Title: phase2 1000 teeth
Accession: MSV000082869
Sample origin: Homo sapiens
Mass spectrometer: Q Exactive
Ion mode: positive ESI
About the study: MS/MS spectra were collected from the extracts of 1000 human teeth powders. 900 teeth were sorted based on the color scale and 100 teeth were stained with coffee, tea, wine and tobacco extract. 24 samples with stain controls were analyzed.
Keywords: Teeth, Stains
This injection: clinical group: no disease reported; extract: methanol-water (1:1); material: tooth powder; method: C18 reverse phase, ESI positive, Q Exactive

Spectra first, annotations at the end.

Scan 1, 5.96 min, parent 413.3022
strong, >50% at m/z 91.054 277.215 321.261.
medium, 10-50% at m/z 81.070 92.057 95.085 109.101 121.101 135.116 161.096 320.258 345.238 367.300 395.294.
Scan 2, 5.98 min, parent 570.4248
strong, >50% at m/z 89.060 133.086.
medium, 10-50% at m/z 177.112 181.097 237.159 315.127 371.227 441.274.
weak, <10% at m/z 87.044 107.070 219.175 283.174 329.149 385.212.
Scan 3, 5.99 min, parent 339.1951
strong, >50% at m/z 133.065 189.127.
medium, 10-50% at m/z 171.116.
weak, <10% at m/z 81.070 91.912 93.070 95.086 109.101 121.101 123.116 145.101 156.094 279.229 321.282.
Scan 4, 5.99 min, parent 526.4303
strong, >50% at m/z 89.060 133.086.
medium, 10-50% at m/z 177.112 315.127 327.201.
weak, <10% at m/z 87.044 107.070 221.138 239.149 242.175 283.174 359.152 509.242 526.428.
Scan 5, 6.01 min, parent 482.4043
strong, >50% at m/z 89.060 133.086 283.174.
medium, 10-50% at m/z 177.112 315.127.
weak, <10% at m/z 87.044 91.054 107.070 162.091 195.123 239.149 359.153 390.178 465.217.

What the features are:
1 (413.3022): Ion formula C27H41O3+; adduct and structure open. (p = 0.98).
Annotated peaks: 81.070 = C6H9+ | 91.054 = C7H7+ | 95.085 = C7H11+ | 109.101 = C8H13+ | 121.101 = C9H13+ | 135.116 = C10H15+ | 161.096 = C11H13O+ | 277.215 = C18H29O2+ | 367.300 = C26H39O+ | 395.294 = C27H39O2+
2 (570.4248): C34H52N2O4, seen as [M+NH4]+; assigned to Antioxidant 1024, CC(C)(C)c1cc(CCC(=O)NNC(=O)CCc2cc(C(C)(C)C)c(O)c(C(C)(C)C)c2)cc(C(C)(C)C)c1O.
Candidates for C34H52N2O4 [M+NH4]+, with the chance of each: Antioxidant 1024, CC(C)(C)c1cc(CCC(=O)NNC(=O)CCc2cc(C(C)(C)C)c(O)c(C(C)(C)C)c2)cc(C(C)(C)C)c1O, p=0.91 | something else, p=0.09
Annotated peaks: 181.097 = C9H13N2O2+ | 237.159 = C13H21N2O2+ | 329.149 = C18H21N2O4+ | 385.212 = C22H29N2O4+ | 441.274 = C26H37N2O4+
3 (339.1951): Best ion formula, uncertain: C22H27O3+.
Annotated peaks: 81.070 = C6H9+ | 95.086 = C7H11+ | 109.101 = C8H13+ | 121.101 = C9H13+ | 133.065 = C9H9O+ | 145.101 = C11H13+ | 171.116 = C13H15+ | 189.127 = C13H17O+
4 (526.4303): C27H60NO8+; most likely C27H56O8 as [M+NH4]+. No structure assigned. (p = 0.99).
Candidates for C27H56O8 [M+NH4]+, with the chance of each: CCCCCCCCCCCCCOCCOCCOCCOCCOCCOCCOCCO, p=0.19 | CCCCCCCCCCCC(C)OCCOCCOCCOCCOCCOCCOCCO (in silico), p=0.10 | something else, p=0.71
Annotated peaks: 283.174 = C12H27O7+ | 327.201 = C14H31O8+ | 526.428 = C27H60NO8+ (precursor)
5 (482.4043): C25H56NO7+; most likely C25H52O7 as [M+NH4]+. No structure assigned.
Candidates for C25H52O7 [M+NH4]+, with the chance of each: CCCCCCCCCCCCCOCCOCCOCCOCCOCCOCCO, p=0.21 | CCCCCCCCCCCC(C)OCCOCCOCCOCCOCCOCCO (in silico), p=0.06 | something else, p=0.73
Annotated peaks: 91.054 = C7H7+ | 239.149 = C10H23O6+ | 283.174 = C12H27O7+
